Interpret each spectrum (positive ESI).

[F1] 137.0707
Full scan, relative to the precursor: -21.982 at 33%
mass=53.893;height=29
mass=65.038;height=35 "C5H5+ (C2H4N2O lost)"
mass=95.060;height=51 "C5H7N2+ (C2H2O lost)"
mass=137.071;height=100 "C7H9N2O+ (precursor)"
Call: Ion formula C7H9N2O+; adduct and structure open. Retention time: 416 s. CE 35.

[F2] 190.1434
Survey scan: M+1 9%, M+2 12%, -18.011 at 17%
mass=55.054;height=5 "C4H7+ (C5H13NO3 lost)"
mass=56.049;height=20 "C3H6N+ (C6H14O3 lost)"
mass=67.054;height=20 "C5H7+ (C4H13NO3 lost)"
mass=69.033;height=4 "C4H5O+ (C5H15NO2 lost)"
mass=69.070;height=21 "C5H9+ (C4H11NO3 lost)"
mass=70.065;height=9 "C4H8N+ (C5H12O3 lost)"
mass=71.049;height=16 "C4H7O+ (C5H13NO2 lost)"
mass=88.039;height=69 "C3H6NO2+ (C6H14O lost)"
mass=93.069;height=13 "C7H9+ (C2H11NO3 lost)"
mass=95.085;height=84 "C7H11+ (C2H9NO3 lost)"
mass=103.085;height=5
mass=104.899;height=4
mass=109.101;height=14 "C8H13+ (CH7NO3 lost)"
mass=112.112;height=100 "C7H14N+ (C2H6O3 lost)"
mass=121.966;height=5
mass=126.127;height=13 "C8H16N+ (CH2O2 + H2O lost)"
mass=130.122;height=81 "C7H16NO+ (C2H4O2 lost)"
mass=137.096;height=14 "C9H13O+ (2 H2O + NH3 lost)"
mass=154.122;height=7 "C9H16NO+ (2 H2O lost)"
mass=155.106;height=6 "C9H15O2+ (H2O + NH3 lost)"
mass=172.133;height=26 "C9H18NO2+ (H2O lost)"
mass=190.143;height=10 "C9H20NO3+ (precursor)"
Call: Ion formula C9H20NO3+; adduct and structure open. Class: Carboxylic acids and derivatives. Retention time: 419 s. CE 35.

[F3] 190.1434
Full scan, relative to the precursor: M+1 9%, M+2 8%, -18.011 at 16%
mass=55.054;height=8 "C4H7+ (C5H13NO3 lost)"
mass=56.049;height=12 "C3H6N+ (C6H14O3 lost)"
mass=67.054;height=25 "C5H7+ (C4H13NO3 lost)"
mass=69.070;height=17 "C5H9+ (C4H11NO3 lost)"
mass=70.065;height=8 "C4H8N+ (C5H12O3 lost)"
mass=71.049;height=10 "C4H7O+ (C5H13NO2 lost)"
mass=72.989;height=4
mass=81.070;height=4
mass=88.039;height=63 "C3H6NO2+ (C6H14O lost)"
mass=93.069;height=13 "C7H9+ (C2H11NO3 lost)"
mass=95.085;height=100 "C7H11+ (C2H9NO3 lost)"
mass=109.101;height=12 "C8H13+ (CH7NO3 lost)"
mass=110.088;height=4
mass=112.112;height=80 "C7H14N+ (C2H6O3 lost)"
mass=119.085;height=6 "C9H11+ (H9NO3 lost)"
mass=126.127;height=5 "C8H16N+ (CH2O2 + H2O lost)"
mass=130.122;height=80 "C7H16NO+ (C2H4O2 lost)"
mass=137.096;height=15 "C9H13O+ (2 H2O + NH3 lost)"
mass=154.122;height=5 "C9H16NO+ (2 H2O lost)"
mass=155.106;height=5 "C9H15O2+ (H2O + NH3 lost)"
mass=172.133;height=33 "C9H18NO2+ (H2O lost)"
mass=190.143;height=11 "C9H20NO3+ (precursor)"
Call: Ion formula C9H20NO3+; adduct and structure open. Class: Carboxylic acids and derivatives. Retention time: 423 s. CE 35.

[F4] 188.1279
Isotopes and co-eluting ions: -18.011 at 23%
mass=55.054;height=28 "C4H7+ (C5H11NO3 lost)"
mass=61.004;height=21
mass=74.023;height=100 "C2H4NO2+ (C7H14O lost)"
mass=104.957;height=22
mass=115.111;height=35 "C7H15O+ (C2H3NO2 lost)"
mass=142.122;height=22 "C8H16NO+ (CH2O2 lost)"
Call: Likely formula C9H17NO3 ([M+H]+, ion C9H18NO3+). Retention time: 425 s. CE 35.
Chance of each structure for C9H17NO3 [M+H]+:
2-Butenyl-4-methyl-threonine, CC=CCC(C)C(O)C(N)C(=O)O 0.42
2-amino-3-cyclohexyl-3-hydroxypropanoic acid, NC(C(=O)O)C(O)C1CCCCC1 0.03
other 0.55

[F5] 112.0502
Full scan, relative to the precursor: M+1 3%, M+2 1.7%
mass=52.018;height=5 "C3H2N+ (CH4N2O lost)"
mass=67.029;height=5 "C3H3N2+ (CH3NO lost)"
mass=68.013;height=6 "C3H2NO+ (CH4N2 lost)"
mass=69.044;height=14 "C3H5N2+ (HNCO lost)"
mass=70.065;height=2
mass=94.040;height=6 "C4H4N3+ (H2O lost)"
mass=95.024;height=50 "C4H3N2O+ (NH3 lost)"
mass=112.050;height=100 "C4H6N3O+ (precursor)"
Call: Level 2: Cytosine | C4H5N3O | [M+H]+ | Nc1ccnc(=O)[nH]1. Belongs to Organoheterocyclic compounds / Diazines. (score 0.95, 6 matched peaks). Retention time: 417 s. CE 35.

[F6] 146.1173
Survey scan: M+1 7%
mass=53.081;height=5
mass=58.065;height=7 "C3H8N+ (C4H8O2 lost)"
mass=60.081;height=12 "C3H10N+ (C4H6O2 lost)"
mass=62.929;height=19
mass=64.925;height=6
mass=83.866;height=6
mass=86.060;height=20 "C4H8NO+ (C3H8O lost)"
mass=86.096;height=100 "C5H12N+ (C2H4O2 lost)"
mass=87.044;height=36 "C4H7O2+ (C3H9N lost)"
mass=87.063;height=29
mass=118.967;height=6
mass=146.117;height=31 "C7H16NO2+ (precursor)"
Call: Ion formula C7H16NO2+; adduct and structure open. Class: Carboxylic acids and derivatives. Retention time: 424 s. CE 35.

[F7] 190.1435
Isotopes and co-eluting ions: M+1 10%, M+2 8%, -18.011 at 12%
mass=55.054;height=5 "C4H7+ (C5H13NO3 lost)"
mass=56.049;height=13 "C3H6N+ (C6H14O3 lost)"
mass=67.054;height=19 "C5H7+ (C4H13NO3 lost)"
mass=69.070;height=18 "C5H9+ (C4H11NO3 lost)"
mass=70.065;height=9 "C4H8N+ (C5H12O3 lost)"
mass=71.049;height=6 "C4H7O+ (C5H13NO2 lost)"
mass=88.039;height=30 "C3H6NO2+ (C6H14O lost)"
mass=93.069;height=7 "C7H9+ (C2H11NO3 lost)"
mass=95.085;height=65 "C7H11+ (C2H9NO3 lost)"
mass=100.931;height=3
mass=109.101;height=6 "C8H13+ (CH7NO3 lost)"
mass=112.112;height=86 "C7H14N+ (C2H6O3 lost)"
mass=113.096;height=3
mass=126.127;height=12 "C8H16N+ (CH2O2 + H2O lost)"
mass=130.122;height=100 "C7H16NO+ (C2H4O2 lost)"
mass=137.096;height=5 "C9H13O+ (2 H2O + NH3 lost)"
mass=154.122;height=10 "C9H16NO+ (2 H2O lost)"
mass=172.133;height=36 "C9H18NO2+ (H2O lost)"
mass=190.143;height=12 "C9H20NO3+ (precursor)"
Call: Likely formula C9H19NO3 ([M+H]+, ion C9H20NO3+). Class: Carboxylic acids and derivatives. Retention time: 416 s. CE 35.
Chance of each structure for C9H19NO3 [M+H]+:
CCCCCC(O)C(N)CC(=O)O (in silico) 0.19
CCCCC(O)CC(N)CC(=O)O (in silico) 0.03
other 0.78

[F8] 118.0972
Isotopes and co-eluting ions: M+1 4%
mass=55.054;height=5
mass=58.065;height=100 "C3H8N+ (CH4N2O lost)"
mass=59.049;height=4
mass=59.073;height=35
mass=72.080;height=19
mass=73.084;height=4
mass=76.075;height=52 "C3H10NO+ (CH2N2 lost)"
mass=86.096;height=3
mass=118.097;height=40 "C4H12N3O+ (precursor)"
Call: Likely formula C4H11N3O ([M+H]+, ion C4H12N3O+). Class: Organonitrogen compounds. Retention time: 437 s. CE 35.
Chance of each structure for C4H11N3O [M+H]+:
2-(3-hydroxypropyl)guanidine, N=C(N)NCCCO 0.44
other 0.56

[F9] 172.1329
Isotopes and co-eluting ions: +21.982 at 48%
mass=56.049;height=19 "C3H6N+ (C6H12O2 lost)"
mass=69.070;height=18 "C5H9+ (C4H9NO2 lost)"
mass=70.065;height=21 "C4H8N+ (C5H10O2 lost)"
mass=72.044;height=18 "C3H6NO+ (C6H12O lost)"
mass=88.039;height=38 "C3H6NO2+ (C6H12 lost)"
mass=95.085;height=44 "C7H11+ (C2H7NO2 lost)"
mass=112.112;height=100 "C7H14N+ (C2H4O2 lost)"
mass=120.103;height=15
mass=130.122;height=16 "C7H16NO+ (C2H2O lost)"
mass=162.919;height=16
mass=172.133;height=27 "C9H18NO2+ (precursor)"
Call: Ion formula C9H18NO2+; adduct and structure open. Retention time: 422 s. CE 35.

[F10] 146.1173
mass=60.080;height=41 "C3H10N+ (C4H6O2 lost)"
mass=62.929;height=23
mass=62.949;height=10
mass=86.060;height=43 "C4H8NO+ (C3H8O lost)"
mass=86.079;height=12
mass=87.044;height=100 "C4H7O2+ (C3H9N lost)"
mass=87.063;height=68
mass=100.112;height=21 "C6H14N+ (CH2O2 lost)"
mass=101.984;height=10
mass=118.872;height=9
mass=121.966;height=14
mass=146.117;height=77 "C7H16NO2+ (precursor)"
Call: Ion formula C7H16NO2+; adduct and structure open. Retention time: 417 s. CE 35.

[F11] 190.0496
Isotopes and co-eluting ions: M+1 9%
mass=89.038;height=4
mass=95.085;height=3
mass=116.049;height=11 "C8H6N+ (C2H2O3 lost)"
mass=126.127;height=3
mass=162.054;height=100 "C9H8NO2+ (CO lost)"
mass=190.049;height=21 "C10H8NO3+ (precursor)"
Call: Likely formula C10H7NO3 ([M+H]+, ion C10H8NO3+). Class: Quinolines and derivatives. Retention time: 433 s. CE 35.
Chance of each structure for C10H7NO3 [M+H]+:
Kynurenic acid, O=C(O)c1cc(=O)c2ccccc2[nH]1 0.30
8-hydroxy-2-quinolinecarboxylic acid, O=C(O)c1ccc2cccc(O)c2n1 0.06
other 0.64

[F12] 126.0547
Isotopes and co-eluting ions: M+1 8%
mass=53.038;height=8 "C4H5+ (C2H3NO2 lost)"
mass=54.034;height=4 "C3H4N+ (C3H4O2 lost)"
mass=55.018;height=2 "C3H3O+ (C3H5NO lost)"
mass=55.054;height=4 "C4H7+ (C2HNO2 lost)"
mass=56.049;height=7 "C3H6N+ (C3H2O2 lost)"
mass=56.965;height=4
mass=57.033;height=3 "C3H5O+ (C3H3NO lost)"
mass=57.935;height=2
mass=58.065;height=1
mass=68.997;height=1 "C3HO2+ (C3H7N lost)"
mass=70.065;height=3 "C4H8N+ (C2O2 lost)"
mass=71.012;height=8 "C3H3O2+ (C3H5N lost)"
mass=80.049;height=3 "C5H6N+ (CH2O2 lost)"
mass=81.033;height=5 "C5H5O+ (CH3NO lost)"
mass=84.959;height=4
mass=98.060;height=2 "C5H8NO+ (CO lost)"
mass=102.970;height=3
mass=108.044;height=5 "C6H6NO+ (H2O lost)"
mass=109.028;height=3 "C6H5O2+ (NH3 lost)"
mass=124.000;height=2
mass=126.055;height=100 "C6H8NO2+ (precursor)"
Call: Likely formula C6H7NO2 ([M+H]+, ion C6H8NO2+). Retention time: 416 s. CE 35.
Chance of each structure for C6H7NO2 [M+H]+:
2-methyl-4H-1,4-oxazepin-5-one, CC1=CNC(=O)C=CO1 0.06
Cc1occc(=O)c1N (in silico) 0.04
Cc1c(N)occc1=O (in silico) 0.03
other 0.87

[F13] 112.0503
mass=68.013;height=9 "C3H2NO+ (CH4N2 lost)"
mass=69.044;height=16 "C3H5N2+ (HNCO lost)"
mass=70.065;height=26
mass=94.040;height=10 "C4H4N3+ (H2O lost)"
mass=95.024;height=49 "C4H3N2O+ (NH3 lost)"
mass=112.050;height=100 "C4H6N3O+ (precursor)"
Call: Level 2: Cytosine | C4H5N3O | [M+H]+ | Nc1ccnc(=O)[nH]1. Compound class: Organoheterocyclic compounds / Diazines. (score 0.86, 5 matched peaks). Retention time: 426 s. CE 35.

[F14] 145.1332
mass=57.033;height=4 "C3H5O+ (C4H12N2 lost)"
mass=62.929;height=54
mass=72.080;height=13 "C4H10N+ (C3H7NO lost)"
mass=85.076;height=15 "C4H9N2+ (C3H8O lost)"
mass=86.060;height=100 "C4H8NO+ (C3H9N lost)"
mass=103.086;height=7 "C4H11N2O+ (C3H6 lost)"
mass=103.955;height=8
mass=121.966;height=43
mass=128.106;height=7 "C7H14NO+ (NH3 lost)"
Call: Likely formula C7H16N2O ([M+H]+, ion C7H17N2O+). Retention time: 436 s. CE 35.

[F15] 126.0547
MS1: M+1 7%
mass=53.038;height=7 "C4H5+ (C2H3NO2 lost)"
mass=53.040;height=2
mass=54.034;height=4 "C3H4N+ (C3H4O2 lost)"
mass=55.018;height=3 "C3H3O+ (C3H5NO lost)"
mass=55.054;height=2 "C4H7+ (C2HNO2 lost)"
mass=56.049;height=6 "C3H6N+ (C3H2O2 lost)"
mass=56.965;height=5
mass=57.033;height=2 "C3H5O+ (C3H3NO lost)"
mass=70.065;height=3 "C4H8N+ (C2O2 lost)"
mass=70.067;height=1
mass=71.013;height=8 "C3H3O2+ (C3H5N lost)"
mass=80.049;height=7 "C5H6N+ (CH2O2 lost)"
mass=81.033;height=4 "C5H5O+ (CH3NO lost)"
mass=84.959;height=6
mass=86.035;height=1
mass=98.060;height=2 "C5H8NO+ (CO lost)"
mass=102.970;height=2
mass=108.044;height=3 "C6H6NO+ (H2O lost)"
mass=109.028;height=3 "C6H5O2+ (NH3 lost)"
mass=126.055;height=100 "C6H8NO2+ (precursor)"
Call: Likely formula C6H7NO2 ([M+H]+, ion C6H8NO2+). Retention time: 434 s. CE 35.
Chance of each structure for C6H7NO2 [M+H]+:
7-methyl-4H-1,4-oxazepin-5-one, CC1=CC(=O)NC=CO1 0.09
2-methyl-4H-1,4-oxazepin-5-one, CC1=CNC(=O)C=CO1 0.06
Cc1occc(=O)c1N (in silico) 0.04
2-methyl-1,4-oxazepin-6-ol, CC1=CN=CC(O)=CO1 0.03
Cc1c(N)occc1=O (in silico) 0.03
other 0.75

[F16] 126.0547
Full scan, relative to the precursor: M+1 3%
mass=53.038;height=9 "C4H5+ (C2H3NO2 lost)"
mass=54.034;height=4 "C3H4N+ (C3H4O2 lost)"
mass=55.018;height=2 "C3H3O+ (C3H5NO lost)"
mass=55.054;height=3 "C4H7+ (C2HNO2 lost)"
mass=55.891;height=1
mass=56.049;height=5 "C3H6N+ (C3H2O2 lost)"
mass=56.051;height=1
mass=56.965;height=4
mass=57.033;height=2 "C3H5O+ (C3H3NO lost)"
mass=68.997;height=2 "C3HO2+ (C3H7N lost)"
mass=70.065;height=3 "C4H8N+ (C2O2 lost)"
mass=71.012;height=7 "C3H3O2+ (C3H5N lost)"
mass=80.049;height=4 "C5H6N+ (CH2O2 lost)"
mass=81.033;height=7 "C5H5O+ (CH3NO lost)"
mass=84.959;height=6
mass=98.060;height=2 "C5H8NO+ (CO lost)"
mass=102.970;height=2
mass=108.044;height=4 "C6H6NO+ (H2O lost)"
mass=109.029;height=2 "C6H5O2+ (NH3 lost)"
mass=126.055;height=100 "C6H8NO2+ (precursor)"
Call: Likely formula C6H7NO2 ([M+H]+, ion C6H8NO2+). Retention time: 425 s. CE 35.
Chance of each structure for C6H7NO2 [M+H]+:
7-methyl-4H-1,4-oxazepin-5-one, CC1=CC(=O)NC=CO1 0.09
2-methyl-4H-1,4-oxazepin-5-one, CC1=CNC(=O)C=CO1 0.06
Cc1occc(=O)c1N (in silico) 0.04
2-methyl-1,4-oxazepin-6-ol, CC1=CN=CC(O)=CO1 0.03
Cc1c(N)occc1=O (in silico) 0.03
other 0.75

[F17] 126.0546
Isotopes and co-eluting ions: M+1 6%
mass=53.038;height=9 "C4H5+ (C2H3NO2 lost)"
mass=54.034;height=4 "C3H4N+ (C3H4O2 lost)"
mass=55.018;height=1 "C3H3O+ (C3H5NO lost)"
mass=55.054;height=2 "C4H7+ (C2HNO2 lost)"
mass=56.049;height=5 "C3H6N+ (C3H2O2 lost)"
mass=56.965;height=3
mass=57.033;height=2 "C3H5O+ (C3H3NO lost)"
mass=58.065;height=1
mass=68.997;height=3 "C3HO2+ (C3H7N lost)"
mass=70.065;height=3 "C4H8N+ (C2O2 lost)"
mass=71.012;height=7 "C3H3O2+ (C3H5N lost)"
mass=80.049;height=3 "C5H6N+ (CH2O2 lost)"
mass=81.033;height=5 "C5H5O+ (CH3NO lost)"
mass=84.959;height=5
mass=102.970;height=1
mass=108.003;height=1
mass=108.044;height=3 "C6H6NO+ (H2O lost)"
mass=109.028;height=2 "C6H5O2+ (NH3 lost)"
mass=126.055;height=100 "C6H8NO2+ (precursor)"
Call: Likely formula C6H7NO2 ([M+H]+, ion C6H8NO2+). Retention time: 428 s. CE 35.
Chance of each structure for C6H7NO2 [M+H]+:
7-methyl-4H-1,4-oxazepin-5-one, CC1=CC(=O)NC=CO1 0.09
2-methyl-4H-1,4-oxazepin-5-one, CC1=CNC(=O)C=CO1 0.06
Cc1occc(=O)c1N (in silico) 0.04
2-methyl-1,4-oxazepin-6-ol, CC1=CN=CC(O)=CO1 0.03
Cc1c(N)occc1=O (in silico) 0.03
other 0.75

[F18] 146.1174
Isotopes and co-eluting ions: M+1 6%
mass=58.065;height=17 "C3H8N+ (C4H8O2 lost)"
mass=60.081;height=18 "C3H10N+ (C4H6O2 lost)"
mass=62.929;height=22
mass=67.976;height=5
mass=86.060;height=22 "C4H8NO+ (C3H8O lost)"
mass=86.096;height=100 "C5H12N+ (C2H4O2 lost)"
mass=87.044;height=50 "C4H7O2+ (C3H9N lost)"
mass=87.063;height=30
mass=122.969;height=6
mass=140.048;height=6
mass=146.117;height=42 "C7H16NO2+ (precursor)"
Call: Ion formula C7H16NO2+; adduct and structure open. Class: Carboxylic acids and derivatives. Retention time: 421 s. CE 35.

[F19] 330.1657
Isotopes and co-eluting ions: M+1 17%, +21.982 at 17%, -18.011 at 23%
mass=60.044;height=55 "C2H6NO+"
mass=61.032;height=5
mass=75.950;height=5
mass=84.044;height=52 "C4H6NO+"
mass=86.096;height=94 "C5H12N+"
mass=88.039;height=11 "C3H6NO2+"
mass=98.984;height=8
mass=106.049;height=100 "C3H8NO3+"
mass=117.065;height=5 "C4H9N2O2+"
mass=141.065;height=5 "C6H9N2O2+ (C8H15NO4 lost)"
mass=150.078;height=5
mass=170.957;height=5
mass=190.936;height=6
mass=197.128;height=84 "C10H17N2O2+ (C4H7NO4 lost)"
mass=225.123;height=17 "C11H17N2O3+ (C3H7NO3 lost)"
mass=311.696;height=5
mass=312.155;height=13
Call: Ion formula C14H24N3O6+; adduct and structure open. Class: Carboxylic acids and derivatives. Retention time: 421 s. CE 35.
Chance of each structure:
Glu-Leu-Ser, CC(C)CC(NC(=O)C(N)CCC(=O)O)C(=O)NC(CO)C(=O)O as [M+H-H2O]+ 0.12
CC(C)CC(NC(=O)C1CCC(=O)N1)C(=O)NC(CO)C(=O)O as [M+H]+ (in silico) 0.07
Glu-Ile-Ser, CCC(C)C(NC(=O)C(N)CCC(=O)O)C(=O)NC(CO)C(=O)O as [M+H-H2O]+ 0.04
other 0.77

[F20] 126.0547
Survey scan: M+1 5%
mass=51.908;height=1
mass=53.038;height=7 "C4H5+ (C2H3NO2 lost)"
mass=53.040;height=2
mass=54.034;height=4 "C3H4N+ (C3H4O2 lost)"
mass=55.054;height=3 "C4H7+ (C2HNO2 lost)"
mass=56.049;height=5 "C3H6N+ (C3H2O2 lost)"
mass=56.965;height=3
mass=57.033;height=2 "C3H5O+ (C3H3NO lost)"
mass=70.065;height=3 "C4H8N+ (C2O2 lost)"
mass=71.013;height=7 "C3H3O2+ (C3H5N lost)"
mass=80.049;height=4 "C5H6N+ (CH2O2 lost)"
mass=81.033;height=6 "C5H5O+ (CH3NO lost)"
mass=84.959;height=5
mass=89.875;height=1
mass=98.060;height=1 "C5H8NO+ (CO lost)"
mass=98.120;height=1
mass=102.970;height=2
mass=108.044;height=3 "C6H6NO+ (H2O lost)"
mass=115.864;height=1
mass=126.055;height=100 "C6H8NO2+ (precursor)"
Call: Likely formula C6H7NO2 ([M+H]+, ion C6H8NO2+). Retention time: 431 s. CE 35.
Chance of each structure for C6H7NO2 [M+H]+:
2-methyl-4H-1,4-oxazepin-5-one, CC1=CNC(=O)C=CO1 0.06
Cc1occc(=O)c1N (in silico) 0.04
Cc1c(N)occc1=O (in silico) 0.03
other 0.87

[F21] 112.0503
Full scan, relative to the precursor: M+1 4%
mass=52.018;height=2
mass=67.029;height=5 "C3H3N2+ (CH3NO lost)"
mass=68.013;height=5 "C3H2NO+ (CH4N2 lost)"
mass=69.044;height=11 "C3H5N2+ (HNCO lost)"
mass=70.065;height=8
mass=94.040;height=9 "C4H4N3+ (H2O lost)"
mass=95.024;height=47 "C4H3N2O+ (NH3 lost)"
mass=112.050;height=100 "C4H6N3O+ (precursor)"
Call: C4H5N3O, seen as [M+H]+. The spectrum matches Cytosine, c1cc(N)[nH]c(=O)n1 (MSI level 2). Class: Organoheterocyclic compounds > Diazines. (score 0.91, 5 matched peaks). Retention time: 423 s. CE 35.

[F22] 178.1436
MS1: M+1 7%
mass=51.997;height=2
mass=56.049;height=2 "C3H6N+ (C5H14O3 lost)"
mass=58.065;height=3 "C3H8N+ (C5H12O3 lost)"
mass=70.065;height=7 "C4H8N+ (C4H12O3 lost)"
mass=72.080;height=17 "C4H10N+ (C4H10O3 lost)"
mass=88.021;height=4
mass=88.075;height=5 "C4H10NO+ (C4H10O2 lost)"
mass=91.054;height=9 "C7H7+ (CH13NO3 lost)"
mass=102.091;height=19 "C5H12NO+ (C3H8O2 lost)"
mass=116.107;height=28 "C6H14NO+ (C2H6O2 lost)"
mass=118.086;height=3 "C5H12NO2+ (C3H8O lost)"
mass=119.049;height=7
mass=132.101;height=4 "C6H14NO2+ (C2H6O lost)"
mass=134.117;height=28 "C6H16NO2+ (C2H4O lost)"
mass=156.917;height=2
mass=178.143;height=100 "C8H20NO3+ (precursor)"
Call: Ion formula C8H20NO3+; adduct and structure open. Class: Organonitrogen compounds. Retention time: 421 s. CE 35.

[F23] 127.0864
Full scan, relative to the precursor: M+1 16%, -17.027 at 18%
mass=70.065;height=100 "C4H8N+ (C2H3NO lost)"
mass=81.887;height=11
mass=85.076;height=94 "C4H9N2+ (C2H2O lost)"
mass=127.086;height=25 "C6H11N2O+ (precursor)"
Call: Ion formula C6H11N2O+; adduct and structure open. Retention time: 430 s. CE 35.
Chance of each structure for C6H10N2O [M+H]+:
4-Morpholineacetonitrile, N#CCN1CCOCC1 0.08
1-(5,6-dihydro-1H-pyridazin-2-yl)ethanone, CC(=O)N1C=CCCN1 0.04
other 0.88

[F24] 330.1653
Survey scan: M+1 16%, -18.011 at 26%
mass=60.044;height=33 "C2H6NO+"
mass=78.014;height=8
mass=84.044;height=37 "C4H6NO+"
mass=86.096;height=100 "C5H12N+"
mass=87.966;height=7
mass=88.039;height=18 "C3H6NO2+"
mass=98.984;height=18
mass=106.049;height=87 "C3H8NO3+"
mass=197.128;height=80 "C10H17N2O2+ (C4H7NO4 lost)"
mass=199.177;height=8
mass=218.996;height=10
mass=219.135;height=8
mass=225.122;height=17 "C11H17N2O3+ (C3H7NO3 lost)"
mass=312.130;height=7
mass=312.153;height=12 "C14H22N3O5+ (H2O lost)"
Call: Ion formula C14H24N3O6+; adduct and structure open. Class: Carboxylic acids and derivatives. Retention time: 428 s. CE 35.
Chance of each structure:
Glu-Leu-Ser, CC(C)CC(NC(=O)C(N)CCC(=O)O)C(=O)NC(CO)C(=O)O as [M+H-H2O]+ 0.12
CC(C)CC(NC(=O)C1CCC(=O)N1)C(=O)NC(CO)C(=O)O as [M+H]+ (in silico) 0.07
Glu-Ile-Ser, CCC(C)C(NC(=O)C(N)CCC(=O)O)C(=O)NC(CO)C(=O)O as [M+H-H2O]+ 0.04
other 0.77

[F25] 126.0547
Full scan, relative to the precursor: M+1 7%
mass=53.038;height=9 "C4H5+ (C2H3NO2 lost)"
mass=54.034;height=5 "C3H4N+ (C3H4O2 lost)"
mass=55.018;height=1 "C3H3O+ (C3H5NO lost)"
mass=55.054;height=2 "C4H7+ (C2HNO2 lost)"
mass=56.049;height=7 "C3H6N+ (C3H2O2 lost)"
mass=56.965;height=3
mass=57.033;height=2 "C3H5O+ (C3H3NO lost)"
mass=60.890;height=1
mass=68.997;height=2 "C3HO2+ (C3H7N lost)"
mass=70.065;height=3 "C4H8N+ (C2O2 lost)"
mass=71.012;height=9 "C3H3O2+ (C3H5N lost)"
mass=80.049;height=3 "C5H6N+ (CH2O2 lost)"
mass=81.033;height=6 "C5H5O+ (CH3NO lost)"
mass=84.959;height=3
mass=98.060;height=1 "C5H8NO+ (CO lost)"
mass=102.970;height=2
mass=108.044;height=5 "C6H6NO+ (H2O lost)"
mass=109.028;height=3 "C6H5O2+ (NH3 lost)"
mass=126.055;height=100 "C6H8NO2+ (precursor)"
Call: Likely formula C6H7NO2 ([M+H]+, ion C6H8NO2+). Retention time: 419 s. CE 35.
Chance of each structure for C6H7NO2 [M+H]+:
2-methyl-4H-1,4-oxazepin-5-one, CC1=CNC(=O)C=CO1 0.06
Cc1occc(=O)c1N (in silico) 0.04
Cc1c(N)occc1=O (in silico) 0.03
other 0.87

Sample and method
Organism: Homo sapiens
MS platform: Obitrap ID-X Tribrid
Sample metadata: material: tibial bone; decomposition stage: Skeletonised; method: HILIC, positive ESI, metabolomics; time: 872 days post-mortem; clinical group: deceased body donor
Study: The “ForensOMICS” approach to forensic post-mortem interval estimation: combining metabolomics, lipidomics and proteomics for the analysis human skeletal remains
